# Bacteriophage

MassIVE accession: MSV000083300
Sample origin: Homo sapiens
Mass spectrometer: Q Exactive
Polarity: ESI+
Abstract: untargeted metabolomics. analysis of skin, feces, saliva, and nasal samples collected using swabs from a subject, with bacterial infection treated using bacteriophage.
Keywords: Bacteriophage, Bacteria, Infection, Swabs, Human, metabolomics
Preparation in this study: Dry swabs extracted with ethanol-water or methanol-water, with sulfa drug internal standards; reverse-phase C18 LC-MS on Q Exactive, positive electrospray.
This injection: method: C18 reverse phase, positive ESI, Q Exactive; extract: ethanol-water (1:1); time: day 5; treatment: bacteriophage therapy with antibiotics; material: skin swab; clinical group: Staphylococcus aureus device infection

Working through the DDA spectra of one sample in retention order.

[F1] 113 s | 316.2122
mz[102.0914] = 1000 = C5H12NO+;
mz[87.0442] = 475 = C4H7O2+;
mz[316.2119] = 411 = C16H30NO5+ precursor;
mz[123.1169] = 214 = C9H15+;
mz[175.0968] = 107 = C8H15O4+;
mz[84.0810] = 58 = C5H10N+;
mz[128.1071] = 58 = C7H14NO+;
mz[62.0603] = 37;
mz[310.9943] = 36;
mz[115.0392] = 33
Annotation?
Likely formula C16H29NO5 ([M+H]+, ion C16H30NO5+). Estimated probability 0.81.
Possible structures for C16H29NO5 [M+H]+ (probability): COC(=O)CCC(=O)OCCN1C(C)(C)CC(O)CC1(C)C, p=20%; CC1(C)CC(OC(=O)CCCC(=O)O)CC(C)(C)N1CCO (in silico), p=10%; none of these, p=70%

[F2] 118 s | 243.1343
mz[86.0966] = 1000 = C5H12N+;
mz[197.1288] = 787 = C10H17N2O2+ (CH2O2 lost);
mz[84.0446] = 564 = C4H6NO+;
mz[102.0914] = 415 = C5H12NO+;
mz[132.1017] = 354 = C6H14NO2+;
mz[129.0656] = 328 = C5H9N2O2+;
mz[199.0644] = 275;
mz[217.0750] = 197;
mz[201.0439] = 192;
mz[185.0003] = 118
What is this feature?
Composition C11H19N2O4+; not identified further. Estimated probability 1.00.
Possible structures (probability): Pyroglutamylleucine, CC(C)CC(NC(=O)C1CCC(=O)N1)C(=O)O as [M+H]+, p=22%; CC(C)CC1NC(=O)C(CCC(=O)O)NC1=O as [M+H]+, p=11%; Glu-Leu, CC(C)CC(NC(=O)C(N)CCC(=O)O)C(=O)O as [M+H-H2O]+, p=6%; PyroglutamylIsoleucine, CCC(C)C(NC(=O)C1CCC(=O)N1)C(=O)O as [M+H]+, p=4%; none of these, p=57%

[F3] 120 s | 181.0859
mz[163.0755] = 1000 = C10H11O2+ (H2O lost);
mz[181.0854] = 592 = C10H13O3+ precursor;
mz[171.0653] = 505;
mz[135.0805] = 371 = C9H11O+ (CH2O2 lost);
mz[95.0492] = 355 = C6H7O+ (C4H6O2 lost);
mz[93.0700] = 201 = C7H9+ (C3H4O3 lost);
mz[123.0805] = 198 = C8H11O+ (C2H2O2 lost);
mz[99.0440] = 195 = C5H7O2+ (C5H6O lost);
mz[121.1013] = 184;
mz[107.0855] = 155 = C8H11+ (C2H2O3 lost)
Identity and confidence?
Composition C10H13O3+; not identified further. Estimated probability 1.00.

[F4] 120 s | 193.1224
mz[135.0804] = 1000 = C9H11O+ (C3H6O lost);
mz[133.1012] = 224 = C10H13+ (C2H4O2 lost);
mz[175.1118] = 149 = C12H15O+ (H2O lost);
mz[193.1223] = 147 = C12H17O2+ precursor;
mz[93.0699] = 131 = C7H9+;
mz[107.0854] = 105 = C8H11+ (C4H6O2 lost);
mz[105.0700] = 76 = C8H9+ (C4H8O2 lost);
mz[151.1118] = 74 = C10H15O+ (C2H2O lost);
mz[133.0648] = 64 = C9H9O+ (C3H8O lost);
mz[147.1172] = 53 = C11H15+ (CH2O2 lost)
Best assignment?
Composition C12H17O2+; not identified further. Estimated probability 1.00.

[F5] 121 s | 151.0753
mz[123.0805] = 1000 = C8H11O+ (CO lost);
mz[105.0700] = 181 = C8H9+ (CH2O2 lost);
mz[151.0753] = 175 = C9H11O2+ precursor;
mz[95.0856] = 118 = C7H11+ (C2O2 lost);
mz[109.0649] = 69 = C7H9O+ (C2H2O lost);
mz[79.0545] = 59 = C6H7+ (C3H4O2 lost);
mz[67.0546] = 52 = C5H7+ (C4H4O2 lost);
mz[133.0648] = 52 = C9H9O+ (H2O lost);
mz[81.0701] = 39;
mz[93.0699] = 35
Annotation?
Composition C9H11O2+; not identified further. May be an in-source fragment. Estimated probability 1.00.

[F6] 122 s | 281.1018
mz[263.0916] = 1000 = C14H15O5+ (H2O lost);
mz[81.0337] = 861 = C5H5O+;
mz[221.0811] = 626 = C12H13O4+ (C2H4O2 lost);
mz[281.1019] = 292 = C14H17O6+ precursor;
mz[235.0969] = 254 = C13H15O4+ (CH2O2 lost);
mz[204.0783] = 246 = C12H12O3+•;
mz[191.0703] = 211 = C11H11O3+ (C3H6O3 lost);
mz[220.0731] = 189 = C12H12O4+•;
mz[209.0807] = 188 = C11H13O4+ (C3H4O2 lost);
mz[223.0960] = 134 = C12H15O4+ (C2H2O2 lost)
Which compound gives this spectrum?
Composition C14H17O6+; not identified further. Estimated probability 0.99.

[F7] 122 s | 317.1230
mz[194.0575] = 1000 = C10H10O4+•;
mz[209.0810] = 773 = C11H13O4+;
mz[197.0809] = 755 = C10H13O4+;
mz[185.0809] = 397 = C9H13O4+;
mz[263.0916] = 375 = C14H15O5+ (3 H2O lost);
mz[167.0704] = 352 = C9H11O3+;
mz[182.0577] = 307 = C9H10O4+•;
mz[227.0916] = 233 = C11H15O5+ (C3H6O3 lost);
mz[178.0625] = 217 = C10H10O3+•;
mz[170.0574] = 194 = C8H10O4+•
What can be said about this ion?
Likely formula C14H20O8 ([M+H]+, ion C14H21O8+). Estimated probability 0.97.

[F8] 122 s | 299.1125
mz[251.0916] = 1000 = C13H15O5+ (CH4O2 lost);
mz[192.0783] = 741 = C11H12O3+•;
mz[197.0809] = 631 = C10H13O4+;
mz[194.0575] = 592 = C10H10O4+•;
mz[235.0966] = 495 = C13H15O4+ (CH2O2 + H2O lost);
mz[223.0967] = 493 = C12H15O4+ (C2H4O3 lost);
mz[236.0680] = 480 = C12H12O5+•;
mz[208.0732] = 389 = C11H12O4+•;
mz[220.0734] = 340 = C12H12O4+•;
mz[263.0914] = 269 = C14H15O5+ (2 H2O lost)
Annotation?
Composition C14H19O7+; not identified further. Estimated probability 0.99.

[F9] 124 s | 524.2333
mz[185.0810] = 1000 = C9H13O4+;
mz[209.0811] = 231 = C11H13O4+;
mz[227.0917] = 131 = C11H15O5+;
mz[153.0550] = 127 = C8H9O3+;
mz[115.0390] = 111 = C5H7O3+;
mz[281.1011] = 86 = C14H17O6+;
mz[197.0805] = 73 = C10H13O4+;
mz[194.0582] = 68;
mz[97.0282] = 68 = C5H5O2+;
mz[519.8726] = 61
What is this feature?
Likely formula C22H34O13 ([M+NH4]+, ion C22H38NO13+). Estimated probability 0.97.

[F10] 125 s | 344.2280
mz[89.0599] = 1000 = C4H9O2+ (piece *CCOCCO);
mz[133.0860] = 610 = C6H13O3+ (piece *CCOCCOCCO);
mz[327.2018] = 252 = C14H31O8+ (NH3 lost);
mz[177.1122] = 125 = C8H17O4+ (piece *CCOCCOCCOCCO);
mz[107.0704] = 30;
mz[87.0442] = 29;
mz[239.1490] = 28;
mz[283.1750] = 26;
mz[221.1385] = 16;
mz[131.0702] = 10
Which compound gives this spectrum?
Best structure, with high confidence: heptaethylene glycol, OCCOCCOCCOCCOCCOCCOCCO (C14H30O8, [M+NH4]+). Likely class: Organooxygen compounds. Estimated probability 0.96.
Possible structures for C14H30O8 [M+NH4]+ (probability): heptaethylene glycol, OCCOCCOCCOCCOCCOCCOCCO, p=96%; none of these, p=4%

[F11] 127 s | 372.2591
mz[89.0598] = 1000 = C4H9O2+;
mz[133.0860] = 862 = C6H13O3+;
mz[327.2017] = 701 = C14H31O8+ (C2H7N lost);
mz[177.1123] = 252 = C8H17O4+;
mz[372.2593] = 102 = C16H38NO8+ precursor;
mz[239.1498] = 57 = C10H23O6+;
mz[283.1750] = 51 = C12H27O7+ (C4H11NO lost);
mz[87.0441] = 34;
mz[221.1383] = 33;
mz[107.0702] = 23
Annotation?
Likely formula C16H34O8 ([M+NH4]+, ion C16H38NO8+). Likely class: Organooxygen compounds. Estimated probability 0.96.
Possible structures for C16H34O8 [M+NH4]+ (probability): CCOCCOCCOCCOCCOCCOCCOCCO, p=20%; none of these, p=80%

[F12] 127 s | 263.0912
mz[263.0915] = 1000 = C14H15O5+ precursor;
mz[81.0337] = 804 = C5H5O+;
mz[235.0962] = 145 = C13H15O4+ (CO lost);
mz[220.0729] = 109 = C12H12O4+•;
mz[55.0184] = 94 = C3H3O+;
mz[248.0689] = 90 = C13H12O5+•;
mz[204.0782] = 89 = C12H12O3+•;
mz[181.0858] = 81 = C10H13O3+ (C4H2O2 lost);
mz[232.0729] = 78;
mz[219.0657] = 74 = C12H11O4+ (C2H4O lost)
Which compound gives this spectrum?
Composition C14H15O5+; not identified further. Estimated probability 0.99.
